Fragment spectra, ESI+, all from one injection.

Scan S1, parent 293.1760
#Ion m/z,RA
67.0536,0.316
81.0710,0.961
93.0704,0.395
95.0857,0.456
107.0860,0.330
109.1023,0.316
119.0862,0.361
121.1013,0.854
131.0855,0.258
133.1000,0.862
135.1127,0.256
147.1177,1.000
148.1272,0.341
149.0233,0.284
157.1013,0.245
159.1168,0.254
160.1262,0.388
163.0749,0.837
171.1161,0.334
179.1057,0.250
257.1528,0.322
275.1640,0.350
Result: Ion formula C17H25O4+; adduct and structure open. Confidence 0.99. Retention time: 2.7 min.
Peak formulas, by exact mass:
- 67.0536 C5H7+
- 81.0710 C6H9+
- 93.0704 C7H9+
- 95.0857 C7H11+
- 107.0860 C8H11+
- 109.1023 C8H13+
- 119.0862 C9H11+
- 121.1013 C9H13+
- 131.0855 C10H11+
- 133.1000 C10H13+
- 147.1177 C11H15+
- 149.0233 C8H5O3+
- 157.1013 C12H13+
- 159.1168 C12H15+
- 163.0749 C10H11O2+
- 171.1161 C13H15+
- 179.1057 C11H15O2+
- 257.1528 C17H21O2+ loss of 2 H2O
- 275.1640 C17H23O3+ loss of H2O

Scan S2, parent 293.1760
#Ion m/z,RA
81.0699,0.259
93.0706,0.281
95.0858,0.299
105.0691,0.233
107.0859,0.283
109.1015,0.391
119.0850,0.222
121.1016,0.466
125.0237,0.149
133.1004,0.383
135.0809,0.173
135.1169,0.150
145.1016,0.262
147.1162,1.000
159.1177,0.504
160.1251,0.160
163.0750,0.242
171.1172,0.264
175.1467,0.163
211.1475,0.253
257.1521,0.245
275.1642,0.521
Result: Ion formula C17H25O4+; adduct and structure open. Confidence 1.00. Retention time: 2.6 min.
Peak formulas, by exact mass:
- 81.0699 C6H9+
- 93.0706 C7H9+
- 95.0858 C7H11+
- 105.0691 C8H9+
- 107.0859 C8H11+
- 109.1015 C8H13+
- 119.0850 C9H11+
- 121.1016 C9H13+
- 125.0237 C6H5O3+
- 133.1004 C10H13+
- 135.0809 C9H11O+
- 135.1169 C10H15+
- 145.1016 C11H13+
- 147.1162 C11H15+
- 159.1177 C12H15+
- 163.0750 C10H11O2+
- 171.1172 C13H15+
- 175.1467 C13H19+
- 211.1475 C16H19+ loss of CH6O4
- 257.1521 C17H21O2+ loss of 2 H2O
- 275.1642 C17H23O3+ loss of H2O

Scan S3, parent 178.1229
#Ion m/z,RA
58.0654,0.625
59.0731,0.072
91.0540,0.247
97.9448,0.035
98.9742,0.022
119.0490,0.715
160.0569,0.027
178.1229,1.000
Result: Ion formula C11H16NO+; adduct and structure open. Class: Benzene and substituted derivatives. Confidence 1.00. Retention time: 3.1 min.
Structure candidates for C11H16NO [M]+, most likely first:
- (3-formylphenyl)methyl-trimethylazanium, C[N+](C)(C)Cc1cccc(C=O)c1 (34%)
- (2-formylphenyl)methyl-trimethylazanium, C[N+](C)(C)Cc1ccccc1C=O (27%)
- trimethyl(phenacyl)azanium, C[N+](C)(C)CC(=O)c1ccccc1 (16%)
- (4-formylphenyl)methyl-trimethylazanium, C[N+](C)(C)Cc1ccc(C=O)cc1 (4%)
- other (19%)
Peak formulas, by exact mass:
- 58.0654 C3H8N+
- 91.0540 C7H7+ loss of C4H9NO
- 119.0490 C8H7O+ loss of C3H9N
- 178.1229 precursor

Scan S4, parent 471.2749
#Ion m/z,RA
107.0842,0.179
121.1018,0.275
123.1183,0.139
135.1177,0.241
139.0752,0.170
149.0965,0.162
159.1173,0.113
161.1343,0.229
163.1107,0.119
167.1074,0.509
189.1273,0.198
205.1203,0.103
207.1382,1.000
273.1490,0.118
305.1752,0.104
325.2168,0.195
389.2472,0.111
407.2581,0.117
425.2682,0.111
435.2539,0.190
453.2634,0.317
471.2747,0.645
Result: Ion formula C28H39O6+; adduct and structure open. Confidence 0.92. Retention time: 2.6 min.
Peak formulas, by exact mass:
- 107.0842 C8H11+
- 121.1018 C9H13+
- 123.1183 C9H15+
- 135.1177 C10H15+
- 139.0752 C8H11O2+
- 149.0965 C10H13O+
- 159.1173 C12H15+
- 163.1107 C11H15O+
- 167.1074 C10H15O2+
- 189.1273 C13H17O+
- 205.1203 C13H17O2+
- 207.1382 C13H19O2+
- 273.1490 C17H21O3+
- 305.1752 C18H25O4+
- 325.2168 C22H29O2+
- 389.2472 C27H33O2+ loss of CH6O4
- 407.2581 C27H35O3+ loss of CH2O2 + H2O
- 425.2682 C27H37O4+ loss of CH2O2
- 435.2539 C28H35O4+ loss of 2 H2O
- 453.2634 C28H37O5+ loss of H2O
- 471.2747 precursor

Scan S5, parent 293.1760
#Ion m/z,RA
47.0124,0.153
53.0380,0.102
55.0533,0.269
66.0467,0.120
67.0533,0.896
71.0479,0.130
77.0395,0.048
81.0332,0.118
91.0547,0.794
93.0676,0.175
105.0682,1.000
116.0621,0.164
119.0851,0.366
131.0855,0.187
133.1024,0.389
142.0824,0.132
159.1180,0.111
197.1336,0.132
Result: Ion formula probably C17H25O4+. Confidence 0.70. Retention time: 2.7 min.
Peak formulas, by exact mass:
- 47.0124 CH3O2+
- 53.0380 C4H5+
- 55.0533 C4H7+
- 67.0533 C5H7+
- 71.0479 C4H7O+
- 77.0395 C6H5+
- 81.0332 C5H5O+
- 91.0547 C7H7+
- 105.0682 C8H9+
- 119.0851 C9H11+
- 131.0855 C10H11+
- 133.1024 C10H13+
- 159.1180 C12H15+
- 197.1336 C15H17+ loss of C2H8O4

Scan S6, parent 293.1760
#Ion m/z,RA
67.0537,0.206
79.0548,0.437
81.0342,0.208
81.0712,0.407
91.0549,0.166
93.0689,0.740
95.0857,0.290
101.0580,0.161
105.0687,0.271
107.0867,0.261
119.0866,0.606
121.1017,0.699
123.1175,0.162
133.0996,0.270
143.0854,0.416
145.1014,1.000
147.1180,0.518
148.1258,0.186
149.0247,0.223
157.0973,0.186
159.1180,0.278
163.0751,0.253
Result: Level 3: related to the [M+H]+ ion of 3-HYDROXY-4-(SUCCIN-2-YL)-CARYOLANE delta-LACTONE, CC12CCC3C(CC3(C)C)C3(C1)OC(=O)CC(C(=O)O)C3CC2, with -C2H4 (-28.0313 Da). Formula C17H24O4, [M+H]+. The formula is firmer than the structure. Retention time: 2.7 min.
Peak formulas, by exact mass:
- 67.0537 C5H7+
- 79.0548 C6H7+
- 81.0342 C5H5O+
- 81.0712 C6H9+
- 91.0549 C7H7+
- 93.0689 C7H9+
- 95.0857 C7H11+
- 105.0687 C8H9+
- 107.0867 C8H11+
- 119.0866 C9H11+
- 121.1017 C9H13+
- 123.1175 C9H15+
- 133.0996 C10H13+
- 143.0854 C11H11+
- 145.1014 C11H13+
- 147.1180 C11H15+
- 159.1180 C12H15+

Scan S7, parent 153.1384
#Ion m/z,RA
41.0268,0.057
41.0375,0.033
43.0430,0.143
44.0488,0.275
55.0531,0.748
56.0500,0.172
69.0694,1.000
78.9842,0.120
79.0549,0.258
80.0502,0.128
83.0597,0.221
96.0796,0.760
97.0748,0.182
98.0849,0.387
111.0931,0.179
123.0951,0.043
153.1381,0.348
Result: Level 3: C9H16N2 | [M+H]+ | 1,8-Diazabicyclo[5.4.0]undec-7-ene or isomer | N12CCCCCC1=NCCC2. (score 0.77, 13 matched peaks). Retention time: 3.1 min.
Peak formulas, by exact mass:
- 41.0375 C3H5+
- 44.0488 C2H6N+
- 55.0531 C4H7+ loss of C5H10N2
- 56.0500 C3H6N+ loss of C6H11N
- 69.0694 C5H9+ loss of C4H8N2
- 79.0549 C6H7+ loss of C3H10N2
- 80.0502 C5H6N+ loss of C4H11N
- 83.0597 C4H7N2+ loss of C5H10
- 96.0796 C6H10N+ loss of C3H7N
- 97.0748 C5H9N2+ loss of C4H8
- 111.0931 C6H11N2+ loss of C3H6
- 153.1381 precursor

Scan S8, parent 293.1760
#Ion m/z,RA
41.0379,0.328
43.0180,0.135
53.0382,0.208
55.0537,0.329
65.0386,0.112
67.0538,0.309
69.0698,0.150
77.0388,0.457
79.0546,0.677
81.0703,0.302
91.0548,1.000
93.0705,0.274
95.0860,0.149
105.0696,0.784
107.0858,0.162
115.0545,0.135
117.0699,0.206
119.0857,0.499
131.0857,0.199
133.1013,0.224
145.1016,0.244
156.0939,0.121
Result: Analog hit: 3-methylidene-4-[(E)-3-methyl-4-(4-methyl-5-oxooxolan-2-yl)but-2-enyl]oxolan-2-one | C=C1C(=O)OCC1CC=C(C)CC1CC(C)C(=O)O1 | [M+H]+ | delta +28.0313 | +C2H4. Formula C17H24O4, [M+H]+. Treat the relationship as a lead only. Retention time: 2.6 min.
Peak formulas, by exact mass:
- 41.0379 C3H5+
- 43.0180 C2H3O+
- 53.0382 C4H5+
- 55.0537 C4H7+
- 65.0386 C5H5+
- 67.0538 C5H7+
- 69.0698 C5H9+
- 77.0388 C6H5+
- 79.0546 C6H7+
- 81.0703 C6H9+
- 91.0548 C7H7+
- 93.0705 C7H9+
- 95.0860 C7H11+
- 105.0696 C8H9+
- 107.0858 C8H11+
- 115.0545 C9H7+
- 117.0699 C9H9+
- 119.0857 C9H11+
- 131.0857 C10H11+
- 133.1013 C10H13+
- 145.1016 C11H13+

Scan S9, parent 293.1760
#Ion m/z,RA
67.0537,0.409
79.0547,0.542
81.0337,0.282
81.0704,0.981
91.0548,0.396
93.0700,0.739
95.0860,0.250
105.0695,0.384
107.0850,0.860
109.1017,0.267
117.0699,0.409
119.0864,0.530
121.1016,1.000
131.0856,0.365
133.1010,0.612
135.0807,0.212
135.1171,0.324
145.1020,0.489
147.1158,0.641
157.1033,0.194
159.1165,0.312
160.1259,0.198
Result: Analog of 7-hydroxy-1,4a-dimethyl-9-oxo-7-propan-2-yl-2,3,4,4b,5,6,10,10a-octahydrophenanthrene-1-carboxylic acid (CC(C)C1(O)C=C2C(=O)CC3C(C)(C(=O)O)CCCC3(C)C2CC1); mass difference -42.0470, -C3H6. Likely C17H24O4, observed as [M+H]+. The scaffold is a hypothesis. Retention time: 2.6 min.
Peak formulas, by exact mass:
- 67.0537 C5H7+
- 79.0547 C6H7+
- 81.0337 C5H5O+
- 81.0704 C6H9+
- 91.0548 C7H7+
- 93.0700 C7H9+
- 95.0860 C7H11+
- 105.0695 C8H9+
- 107.0850 C8H11+
- 109.1017 C8H13+
- 117.0699 C9H9+
- 119.0864 C9H11+
- 121.1016 C9H13+
- 131.0856 C10H11+
- 133.1010 C10H13+
- 135.0807 C9H11O+
- 145.1020 C11H13+
- 147.1158 C11H15+
- 159.1165 C12H15+

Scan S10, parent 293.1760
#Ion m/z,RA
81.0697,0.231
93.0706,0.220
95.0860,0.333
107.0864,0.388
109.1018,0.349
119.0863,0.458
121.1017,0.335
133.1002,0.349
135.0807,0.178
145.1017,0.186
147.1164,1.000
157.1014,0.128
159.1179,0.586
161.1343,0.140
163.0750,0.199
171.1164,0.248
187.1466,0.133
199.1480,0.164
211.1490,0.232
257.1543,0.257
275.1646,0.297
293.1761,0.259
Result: Ion formula C17H25O4+; adduct and structure open. Confidence 0.99. Retention time: 2.6 min.
Peak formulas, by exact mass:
- 81.0697 C6H9+
- 93.0706 C7H9+
- 95.0860 C7H11+
- 107.0864 C8H11+
- 109.1018 C8H13+
- 119.0863 C9H11+
- 121.1017 C9H13+
- 133.1002 C10H13+
- 135.0807 C9H11O+
- 145.1017 C11H13+
- 147.1164 C11H15+
- 157.1014 C12H13+
- 159.1179 C12H15+
- 163.0750 C10H11O2+
- 171.1164 C13H15+
- 187.1466 C14H19+
- 199.1480 C15H19+ loss of C2H6O4
- 211.1490 C16H19+ loss of CH6O4
- 257.1543 C17H21O2+ loss of 2 H2O
- 275.1646 C17H23O3+ loss of H2O
- 293.1761 precursor

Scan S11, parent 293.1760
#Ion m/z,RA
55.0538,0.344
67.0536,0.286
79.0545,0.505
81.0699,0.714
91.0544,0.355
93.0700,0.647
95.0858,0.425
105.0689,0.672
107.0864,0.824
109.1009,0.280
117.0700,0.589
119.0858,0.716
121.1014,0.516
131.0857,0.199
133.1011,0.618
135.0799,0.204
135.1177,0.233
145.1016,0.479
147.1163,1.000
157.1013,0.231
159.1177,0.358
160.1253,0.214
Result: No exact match. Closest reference: 3-HYDROXY-4-(SUCCIN-2-YL)-CARYOLANE delta-LACTONE, CC12CCC3C(CC3(C)C)C3(C1)OC(=O)CC(C(=O)O)C3CC2 ([M+H]+ 321.2060), shifted by -28.0313 (-C2H4). So [M+H]+ of C17H24O4. The scaffold is a hypothesis. Retention time: 2.6 min.
Peak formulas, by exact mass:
- 55.0538 C4H7+
- 67.0536 C5H7+
- 79.0545 C6H7+
- 81.0699 C6H9+
- 91.0544 C7H7+
- 93.0700 C7H9+
- 95.0858 C7H11+
- 105.0689 C8H9+
- 107.0864 C8H11+
- 109.1009 C8H13+
- 117.0700 C9H9+
- 119.0858 C9H11+
- 121.1014 C9H13+
- 131.0857 C10H11+
- 133.1011 C10H13+
- 135.0799 C9H11O+
- 135.1177 C10H15+
- 145.1016 C11H13+
- 147.1163 C11H15+
- 157.1013 C12H13+
- 159.1177 C12H15+

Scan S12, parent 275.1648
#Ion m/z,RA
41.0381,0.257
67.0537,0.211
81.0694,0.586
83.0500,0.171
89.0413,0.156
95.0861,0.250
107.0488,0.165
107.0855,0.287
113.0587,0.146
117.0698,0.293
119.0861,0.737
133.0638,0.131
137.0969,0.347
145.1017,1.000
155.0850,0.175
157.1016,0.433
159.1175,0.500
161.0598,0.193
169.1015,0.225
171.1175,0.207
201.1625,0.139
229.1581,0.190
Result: Ion formula probably C17H23O3+. Confidence 0.83. Retention time: 2.6 min.
Peak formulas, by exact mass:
- 41.0381 C3H5+
- 67.0537 C5H7+
- 81.0694 C6H9+
- 83.0500 C5H7O+
- 95.0861 C7H11+
- 107.0488 C7H7O+
- 107.0855 C8H11+
- 113.0587 C6H9O2+
- 117.0698 C9H9+
- 119.0861 C9H11+
- 133.0638 C9H9O+
- 137.0969 C9H13O+
- 145.1017 C11H13+
- 155.0850 C12H11+
- 157.1016 C12H13+
- 159.1175 C12H15+
- 161.0598 C10H9O2+
- 169.1015 C13H13+
- 171.1175 C13H15+
- 201.1625 C15H21+ loss of C2H2O3
- 229.1581 C16H21O+ loss of CH2O2

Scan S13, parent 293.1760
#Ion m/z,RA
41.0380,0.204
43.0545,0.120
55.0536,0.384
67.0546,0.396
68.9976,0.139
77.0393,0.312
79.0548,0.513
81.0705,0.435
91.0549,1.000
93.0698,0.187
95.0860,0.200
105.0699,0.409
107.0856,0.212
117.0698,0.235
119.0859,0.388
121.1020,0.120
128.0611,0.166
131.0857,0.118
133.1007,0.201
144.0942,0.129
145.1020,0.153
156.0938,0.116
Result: Level 3: related to the [M+H]+ ion of 3-methylidene-4-[(E)-3-methyl-4-(4-methyl-5-oxooxolan-2-yl)but-2-enyl]oxolan-2-one, C=C1C(=O)OCC1CC=C(C)CC1CC(C)C(=O)O1, with +C2H4 (+28.0313 Da). Ion C17H25O4+, neutral C17H24O4. The link is tentative. Retention time: 2.6 min.
Peak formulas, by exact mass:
- 41.0380 C3H5+
- 43.0545 C3H7+
- 55.0536 C4H7+
- 67.0546 C5H7+
- 77.0393 C6H5+
- 79.0548 C6H7+
- 81.0705 C6H9+
- 91.0549 C7H7+
- 93.0698 C7H9+
- 95.0860 C7H11+
- 105.0699 C8H9+
- 107.0856 C8H11+
- 117.0698 C9H9+
- 119.0859 C9H11+
- 121.1020 C9H13+
- 131.0857 C10H11+
- 133.1007 C10H13+
- 145.1020 C11H13+

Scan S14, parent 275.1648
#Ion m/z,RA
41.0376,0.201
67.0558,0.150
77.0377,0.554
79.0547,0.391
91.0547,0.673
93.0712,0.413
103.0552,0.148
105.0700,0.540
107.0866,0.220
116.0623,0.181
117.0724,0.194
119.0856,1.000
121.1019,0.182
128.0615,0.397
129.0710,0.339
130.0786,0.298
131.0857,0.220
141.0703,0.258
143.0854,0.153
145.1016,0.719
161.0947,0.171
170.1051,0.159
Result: Ion formula C17H23O3+; adduct and structure open. Confidence 0.97. Retention time: 2.6 min.
Peak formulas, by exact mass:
- 41.0376 C3H5+
- 67.0558 C5H7+
- 77.0377 C6H5+
- 79.0547 C6H7+
- 91.0547 C7H7+
- 93.0712 C7H9+
- 103.0552 C8H7+
- 105.0700 C8H9+
- 107.0866 C8H11+
- 119.0856 C9H11+
- 121.1019 C9H13+
- 129.0710 C10H9+
- 131.0857 C10H11+
- 141.0703 C11H9+
- 143.0854 C11H11+
- 145.1016 C11H13+
- 161.0947 C11H13O+

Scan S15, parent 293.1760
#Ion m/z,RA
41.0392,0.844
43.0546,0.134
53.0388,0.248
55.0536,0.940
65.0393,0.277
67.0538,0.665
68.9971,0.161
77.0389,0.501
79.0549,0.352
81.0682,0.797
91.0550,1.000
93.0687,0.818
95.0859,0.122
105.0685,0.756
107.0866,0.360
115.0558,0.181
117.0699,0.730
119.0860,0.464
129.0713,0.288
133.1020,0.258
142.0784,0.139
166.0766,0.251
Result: Ion formula probably C17H25O4+. Confidence 0.59. Retention time: 2.7 min.
Peak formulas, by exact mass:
- 41.0392 C3H5+
- 43.0546 C3H7+
- 53.0388 C4H5+
- 55.0536 C4H7+
- 65.0393 C5H5+
- 67.0538 C5H7+
- 68.9971 C3HO2+
- 77.0389 C6H5+
- 79.0549 C6H7+
- 81.0682 C6H9+
- 91.0550 C7H7+
- 93.0687 C7H9+
- 95.0859 C7H11+
- 105.0685 C8H9+
- 107.0866 C8H11+
- 117.0699 C9H9+
- 119.0860 C9H11+
- 129.0713 C10H9+
- 133.1020 C10H13+

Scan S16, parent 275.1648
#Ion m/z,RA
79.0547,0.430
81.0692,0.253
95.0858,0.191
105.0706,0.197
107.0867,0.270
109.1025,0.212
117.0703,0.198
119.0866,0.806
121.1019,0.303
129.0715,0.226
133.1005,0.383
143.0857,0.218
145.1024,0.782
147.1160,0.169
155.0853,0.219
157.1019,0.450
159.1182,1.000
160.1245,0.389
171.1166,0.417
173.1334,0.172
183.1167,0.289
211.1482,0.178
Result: Ion formula C17H23O3+; adduct and structure open. Confidence 1.00. Retention time: 2.5 min.
Peak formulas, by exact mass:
- 79.0547 C6H7+
- 81.0692 C6H9+
- 95.0858 C7H11+
- 105.0706 C8H9+
- 107.0867 C8H11+
- 109.1025 C8H13+
- 117.0703 C9H9+
- 119.0866 C9H11+
- 121.1019 C9H13+
- 133.1005 C10H13+
- 143.0857 C11H11+
- 145.1024 C11H13+
- 147.1160 C11H15+
- 155.0853 C12H11+
- 157.1019 C12H13+
- 159.1182 C12H15+
- 171.1166 C13H15+
- 173.1334 C13H17+
- 183.1167 C14H15+ loss of C3H8O3
- 211.1482 C16H19+ loss of CH2O2 + H2O

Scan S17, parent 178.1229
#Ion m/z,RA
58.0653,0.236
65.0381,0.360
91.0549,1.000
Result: Ion formula C11H16NO+; adduct and structure open. Class: Benzene and substituted derivatives. Confidence 0.98. Retention time: 3.1 min.
Structure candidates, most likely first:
- acetyl-benzyl-dimethylazanium, CC(=O)[N+](C)(C)Cc1ccccc1 as [M]+ (28%)
- N-benzyl-N-ethylacetamide, CCN(Cc1ccccc1)C(C)=O as [M+H]+ (9%)
- 4-benzylmorpholine, c1ccc(CN2CCOCC2)cc1 as [M+H]+ (8%)
- other (55%)
Peak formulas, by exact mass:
- 58.0653 C3H8N+
- 65.0381 C5H5+
- 91.0549 C7H7+ loss of C4H9NO

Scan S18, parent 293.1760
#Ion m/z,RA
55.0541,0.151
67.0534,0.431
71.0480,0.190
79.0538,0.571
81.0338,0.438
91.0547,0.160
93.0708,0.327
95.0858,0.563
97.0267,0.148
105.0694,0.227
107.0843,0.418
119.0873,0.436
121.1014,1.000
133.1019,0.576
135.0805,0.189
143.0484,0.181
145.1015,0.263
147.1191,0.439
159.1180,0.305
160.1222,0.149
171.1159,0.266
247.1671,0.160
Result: Ion formula probably C17H25O4+. Confidence 0.81. Retention time: 2.7 min.
Peak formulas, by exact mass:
- 55.0541 C4H7+
- 67.0534 C5H7+
- 71.0480 C4H7O+
- 79.0538 C6H7+
- 81.0338 C5H5O+
- 91.0547 C7H7+
- 93.0708 C7H9+
- 95.0858 C7H11+
- 97.0267 C5H5O2+
- 105.0694 C8H9+
- 107.0843 C8H11+
- 121.1014 C9H13+
- 133.1019 C10H13+
- 135.0805 C9H11O+
- 143.0484 C10H7O+
- 145.1015 C11H13+
- 159.1180 C12H15+
- 171.1159 C13H15+
- 247.1671 C16H23O2+ loss of CH2O2

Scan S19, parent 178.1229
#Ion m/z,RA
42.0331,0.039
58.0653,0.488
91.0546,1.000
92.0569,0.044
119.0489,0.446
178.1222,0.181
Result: C11H16NO+; most likely C11H15NO as [M+H]+. No structure assigned. Confidence 0.94. Retention time: 3.1 min.
Structure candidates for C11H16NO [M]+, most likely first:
- [(E)-2-(4-hydroxyphenyl)ethenyl]-trimethylazanium, C[N+](C)(C)C=Cc1ccc(O)cc1 (8%)
- trimethyl(phenacyl)azanium, C[N+](C)(C)CC(=O)c1ccccc1 (4%)
- other (88%)
Peak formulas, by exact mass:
- 58.0653 C3H8N+
- 91.0546 C7H7+ loss of C4H9NO
- 119.0489 C8H7O+ loss of C3H9N
- 178.1222 precursor

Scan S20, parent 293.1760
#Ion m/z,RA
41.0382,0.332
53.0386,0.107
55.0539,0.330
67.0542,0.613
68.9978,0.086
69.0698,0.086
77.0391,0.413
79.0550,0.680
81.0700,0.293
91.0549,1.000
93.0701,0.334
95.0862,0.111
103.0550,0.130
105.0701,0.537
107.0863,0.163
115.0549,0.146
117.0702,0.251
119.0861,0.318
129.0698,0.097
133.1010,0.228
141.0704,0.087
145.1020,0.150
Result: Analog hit: 3-methylidene-4-[(E)-3-methyl-4-(4-methyl-5-oxooxolan-2-yl)but-2-enyl]oxolan-2-one | C=C1C(=O)OCC1CC=C(C)CC1CC(C)C(=O)O1 | [M+H]+ | delta +28.0313 | +C2H4. Formula C17H24O4, [M+H]+. The scaffold is a hypothesis. Retention time: 2.6 min.
Peak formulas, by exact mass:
- 41.0382 C3H5+
- 53.0386 C4H5+
- 55.0539 C4H7+
- 67.0542 C5H7+
- 69.0698 C5H9+
- 77.0391 C6H5+
- 79.0550 C6H7+
- 81.0700 C6H9+
- 91.0549 C7H7+
- 93.0701 C7H9+
- 95.0862 C7H11+
- 103.0550 C8H7+
- 105.0701 C8H9+
- 107.0863 C8H11+
- 115.0549 C9H7+
- 117.0702 C9H9+
- 119.0861 C9H11+
- 129.0698 C10H9+
- 133.1010 C10H13+
- 141.0704 C11H9+
- 145.1020 C11H13+

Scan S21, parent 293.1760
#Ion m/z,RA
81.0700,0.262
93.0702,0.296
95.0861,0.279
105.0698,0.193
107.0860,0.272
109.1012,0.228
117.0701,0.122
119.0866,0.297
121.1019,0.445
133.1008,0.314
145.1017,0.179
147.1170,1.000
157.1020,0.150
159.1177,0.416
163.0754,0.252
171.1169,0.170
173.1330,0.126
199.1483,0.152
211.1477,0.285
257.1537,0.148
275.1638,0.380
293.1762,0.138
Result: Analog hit: 3-HYDROXY-4-(SUCCIN-2-YL)-CARYOLANE delta-LACTONE | CC12CCC3C(CC3(C)C)C3(C1)OC(=O)CC(C(=O)O)C3CC2 | [M+H]+ | delta -28.0313 | -C2H4. Ion C17H25O4+, neutral C17H24O4. The link is tentative. Retention time: 2.6 min.
Peak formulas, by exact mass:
- 81.0700 C6H9+
- 93.0702 C7H9+
- 95.0861 C7H11+
- 105.0698 C8H9+
- 107.0860 C8H11+
- 109.1012 C8H13+
- 117.0701 C9H9+
- 119.0866 C9H11+
- 121.1019 C9H13+
- 133.1008 C10H13+
- 145.1017 C11H13+
- 147.1170 C11H15+
- 157.1020 C12H13+
- 159.1177 C12H15+
- 171.1169 C13H15+
- 173.1330 C13H17+
- 293.1762 precursor

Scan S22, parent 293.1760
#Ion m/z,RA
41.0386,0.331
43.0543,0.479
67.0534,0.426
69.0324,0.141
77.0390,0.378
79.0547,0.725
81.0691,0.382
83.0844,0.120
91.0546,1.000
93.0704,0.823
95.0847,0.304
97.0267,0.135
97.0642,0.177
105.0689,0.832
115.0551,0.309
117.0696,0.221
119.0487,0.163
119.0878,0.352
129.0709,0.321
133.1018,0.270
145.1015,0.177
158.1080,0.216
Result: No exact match. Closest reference: Tricyclodecanedimethanol diacrylate, C=CC(=O)OCC1CC2CC1C1CCC(COC(=O)C=C)C21 ([M+H]+ 305.1747), shifted by -12.0000 (-C). Formula C17H24O4, [M+H]+. The formula is firmer than the structure. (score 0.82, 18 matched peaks). Retention time: 2.7 min.
Peak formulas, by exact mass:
- 41.0386 C3H5+
- 43.0543 C3H7+
- 67.0534 C5H7+
- 77.0390 C6H5+
- 79.0547 C6H7+
- 81.0691 C6H9+
- 83.0844 C6H11+
- 91.0546 C7H7+
- 93.0704 C7H9+
- 95.0847 C7H11+
- 105.0689 C8H9+
- 117.0696 C9H9+
- 133.1018 C10H13+

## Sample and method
Source: Penicillium phoeniceum
Mass spectrometer: 6545 Q-TOF LC/MS
Sample metadata: strain: DTO 259-B9; genotype: wild type; time: 11 days; extract: diluted in acetonitrile; medium: CY90
Project: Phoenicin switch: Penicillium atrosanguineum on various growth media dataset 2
